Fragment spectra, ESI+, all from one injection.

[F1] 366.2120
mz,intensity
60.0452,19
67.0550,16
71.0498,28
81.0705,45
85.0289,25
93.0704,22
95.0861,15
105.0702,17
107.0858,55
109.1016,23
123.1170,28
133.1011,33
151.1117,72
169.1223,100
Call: Ion formula C16H32NO8+; adduct and structure open. (p = 0.99). Energy setting: 27.5.
Annotated peaks: 67.0550: C5H7+; 71.0498: C4H7O+; 81.0705: C6H9+; 85.0289: C4H5O2+; 93.0704: C7H9+; 95.0861: C7H11+; 105.0702: C8H9+; 107.0858: C8H11+; 109.1016: C8H13+; 123.1170: C9H15+; 133.1011: C10H13+; 151.1117: C10H15O+; 169.1223: C10H17O2+ loss of C6H15NO6

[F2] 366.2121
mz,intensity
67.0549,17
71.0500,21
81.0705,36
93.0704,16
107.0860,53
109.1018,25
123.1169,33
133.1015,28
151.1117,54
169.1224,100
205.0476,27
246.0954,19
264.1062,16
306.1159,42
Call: Ion C16H32NO8+, likely [M+NH4]+ of C16H28O8; structure open. (p = 0.95). Energy setting: 27.5.
Annotated peaks: 67.0549: C5H7+; 71.0500: C4H7O+; 81.0705: C6H9+; 93.0704: C7H9+; 107.0860: C8H11+; 109.1018: C8H13+; 123.1169: C9H15+; 133.1015: C10H13+; 151.1117: C10H15O+; 169.1224: C10H17O2+ loss of C6H15NO6

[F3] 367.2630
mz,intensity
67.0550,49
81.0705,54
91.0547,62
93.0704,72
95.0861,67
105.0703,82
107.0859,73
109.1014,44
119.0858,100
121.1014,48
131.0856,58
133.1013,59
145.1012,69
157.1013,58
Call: Ion formula C25H35O2+; adduct and structure open. Class: Prenol lipids. (p = 0.99). Energy setting: 27.5.
Ranked candidates: 0.19 CC(C=O)=CC=CC=C(C)C=CC=C(C)C=CC1C(C)=CC(O)CC1(C)C as [M+H]+; 0.08 CC(C=O)=CC=CC=C(C)C=CC=C(C)C=CC1(O)C(C)(C)CCCC1(C)O as [M+H-H2O]+; 0.73 something else
Annotated peaks: 67.0550: C5H7+; 81.0705: C6H9+; 91.0547: C7H7+; 93.0704: C7H9+; 95.0861: C7H11+; 105.0703: C8H9+; 107.0859: C8H11+; 109.1014: C8H13+; 119.0858: C9H11+; 121.1014: C9H13+; 131.0856: C10H11+; 133.1013: C10H13+; 145.1012: C11H13+; 157.1013: C12H13+

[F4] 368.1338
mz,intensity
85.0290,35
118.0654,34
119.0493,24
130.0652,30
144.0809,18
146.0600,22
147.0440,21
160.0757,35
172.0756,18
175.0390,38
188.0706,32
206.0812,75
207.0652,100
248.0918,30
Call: Ion formula C17H22NO8+; adduct and structure open. (p = 1.00). Energy setting: 27.5.
Annotated peaks: 85.0290: C4H5O2+; 118.0654: C8H8N+; 119.0493: C8H7O+; 130.0652: C9H8N+; 144.0809: C10H10N+; 146.0600: C9H8NO+; 147.0440: C9H7O2+; 160.0757: C10H10NO+; 172.0756: C11H10NO+ loss of C6H12O7; 175.0390: C10H7O3+ loss of C7H15NO5; 188.0706: C11H10NO2+ loss of C6H12O6; 206.0812: C11H12NO3+ loss of C6H10O5; 207.0652: C11H11O4+ loss of C6H11NO4; 248.0918: C13H14NO4+ loss of C4H8O4

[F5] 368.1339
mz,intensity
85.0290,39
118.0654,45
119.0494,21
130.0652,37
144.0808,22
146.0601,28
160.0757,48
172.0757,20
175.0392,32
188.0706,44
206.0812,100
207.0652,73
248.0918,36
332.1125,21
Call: Ion C17H22NO8+, likely [M+H]+ of C17H21NO8; structure open. (p = 0.95). Energy setting: 27.5.
Ranked candidates for C17H21NO8 [M+H]+: 0.17 O=C(O)C(O)Cc1cn(C2OC(CO)C(O)C(O)C2O)c2ccccc12 (in silico); 0.83 something else
Annotated peaks: 85.0290: C4H5O2+; 118.0654: C8H8N+; 119.0494: C8H7O+; 130.0652: C9H8N+; 144.0808: C10H10N+; 146.0601: C9H8NO+; 160.0757: C10H10NO+; 172.0757: C11H10NO+ loss of C6H12O7; 175.0392: C10H7O3+ loss of C7H15NO5; 188.0706: C11H10NO2+ loss of C6H12O6; 206.0812: C11H12NO3+ loss of C6H10O5; 207.0652: C11H11O4+ loss of C6H11NO4; 248.0918: C13H14NO4+ loss of C4H8O4; 332.1125: C17H18NO6+ loss of 2 H2O

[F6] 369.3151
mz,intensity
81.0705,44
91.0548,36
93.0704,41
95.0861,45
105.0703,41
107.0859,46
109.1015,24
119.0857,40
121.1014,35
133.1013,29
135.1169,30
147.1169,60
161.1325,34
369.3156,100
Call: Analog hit: Protopanaxadiol | CC(C)=CCCC(C)(O)C1CCC2(C)C1C(O)CC1C3(C)CCC(O)C(C)(C)C3CCC12C | [M+H-2H2O]+ | delta -56.0626 | -C4H8. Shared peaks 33, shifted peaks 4. Ion formula C26H41O+. The formula is firmer than the structure. Energy setting: 27.5.
Annotated peaks: 81.0705: C6H9+; 91.0548: C7H7+; 93.0704: C7H9+; 95.0861: C7H11+; 105.0703: C8H9+; 107.0859: C8H11+; 109.1015: C8H13+; 119.0857: C9H11+; 121.1014: C9H13+; 133.1013: C10H13+; 135.1169: C10H15+; 147.1169: C11H15+; 161.1325: C12H17+; 369.3156: precursor

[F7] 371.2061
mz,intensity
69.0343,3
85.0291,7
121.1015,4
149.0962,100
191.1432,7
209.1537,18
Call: Ion C19H31O7+, likely [M+H]+ of C19H30O7; structure open. (p = 0.71). Energy setting: 27.5.
Annotated peaks: 85.0291: C4H5O2+; 149.0962: C10H13O+; 191.1432: C13H19O+ loss of C6H12O6; 209.1537: C13H21O2+ loss of C6H10O5

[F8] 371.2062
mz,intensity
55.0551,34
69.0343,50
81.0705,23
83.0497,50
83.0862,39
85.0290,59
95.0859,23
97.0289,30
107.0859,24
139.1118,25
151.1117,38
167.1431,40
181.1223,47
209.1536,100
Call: Ion formula C19H31O7+; adduct and structure open. (p = 0.99). Energy setting: 27.5.
Annotated peaks: 55.0551: C4H7+; 69.0343: C4H5O+; 81.0705: C6H9+; 83.0497: C5H7O+; 83.0862: C6H11+; 85.0290: C4H5O2+; 95.0859: C7H11+; 97.0289: C5H5O2+; 107.0859: C8H11+; 139.1118: C9H15O+; 151.1117: C10H15O+; 167.1431: C11H19O+; 181.1223: C11H17O2+ loss of C8H14O5; 209.1536: C13H21O2+ loss of C6H10O5

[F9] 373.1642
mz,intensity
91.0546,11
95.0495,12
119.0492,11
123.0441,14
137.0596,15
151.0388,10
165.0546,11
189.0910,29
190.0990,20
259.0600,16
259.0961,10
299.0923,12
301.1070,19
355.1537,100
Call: Ion formula C21H25O6+; adduct and structure open. (p = 0.99). Energy setting: 27.5.
Annotated peaks: 91.0546: C7H7+; 95.0495: C6H7O+; 119.0492: C8H7O+; 123.0441: C7H7O2+; 137.0596: C8H9O2+; 151.0388: C8H7O3+; 165.0546: C9H9O3+; 189.0910: C12H13O2+ loss of C9H12O4; 190.0990: C12H14O2+•; 259.0600: C14H11O5+ loss of C7H14O; 259.0961: C15H15O4+ loss of C6H10O2; 299.0923: C17H15O5+ loss of C4H10O; 301.1070: C17H17O5+ loss of C4H8O; 355.1537: C21H23O5+ loss of H2O

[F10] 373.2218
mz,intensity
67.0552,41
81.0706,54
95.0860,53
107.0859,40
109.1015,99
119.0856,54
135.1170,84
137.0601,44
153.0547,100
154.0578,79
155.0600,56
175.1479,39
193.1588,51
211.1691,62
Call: Ion C19H33O7+, likely [M+H]+ of C19H32O7; structure open. (p = 0.95). Energy setting: 27.5.
Annotated peaks: 67.0552: C5H7+; 81.0706: C6H9+; 95.0860: C7H11+; 107.0859: C8H11+; 109.1015: C8H13+; 119.0856: C9H11+; 135.1170: C10H15+; 137.0601: C8H9O2+; 153.0547: C8H9O3+; 175.1479: C13H19+ loss of C6H14O7; 193.1588: C13H21O+ loss of C6H12O6; 211.1691: C13H23O2+ loss of C6H10O5

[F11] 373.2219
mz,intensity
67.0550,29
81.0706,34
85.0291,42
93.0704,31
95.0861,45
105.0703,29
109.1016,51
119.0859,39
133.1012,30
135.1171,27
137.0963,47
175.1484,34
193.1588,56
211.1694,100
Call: Ion C19H33O7+, likely [M+H]+ of C19H32O7; structure open. Class: Fatty Acyls. (p = 0.97). Energy setting: 27.5.
Annotated peaks: 67.0550: C5H7+; 81.0706: C6H9+; 85.0291: C4H5O2+; 93.0704: C7H9+; 95.0861: C7H11+; 105.0703: C8H9+; 109.1016: C8H13+; 119.0859: C9H11+; 133.1012: C10H13+; 135.1171: C10H15+; 137.0963: C9H13O+; 175.1484: C13H19+ loss of C6H14O7; 193.1588: C13H21O+ loss of C6H12O6; 211.1694: C13H23O2+ loss of C6H10O5

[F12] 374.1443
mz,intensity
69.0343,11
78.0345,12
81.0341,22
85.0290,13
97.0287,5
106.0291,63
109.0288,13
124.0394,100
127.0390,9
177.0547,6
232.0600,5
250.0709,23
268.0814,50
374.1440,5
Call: Ion C16H24NO9+, likely [M+H]+ of C16H23NO9; structure open. (p = 0.98). Energy setting: 27.5.
Annotated peaks: 69.0343: C4H5O+; 78.0345: C5H4N+; 81.0341: C5H5O+; 85.0290: C4H5O2+; 97.0287: C5H5O2+; 106.0291: C6H4NO+; 109.0288: C6H5O2+; 124.0394: C6H6NO2+; 127.0390: C6H7O3+; 177.0547: C10H9O3+ loss of C6H15NO6; 268.0814: C12H14NO6+ loss of C4H10O3; 374.1440: precursor

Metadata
Organism listed for the study: Carya illinoinensis
Acquired on: Q Exactive
Dataset: Reference metabolome of Carya illinoinensis, several tissues, redundant spectra removed
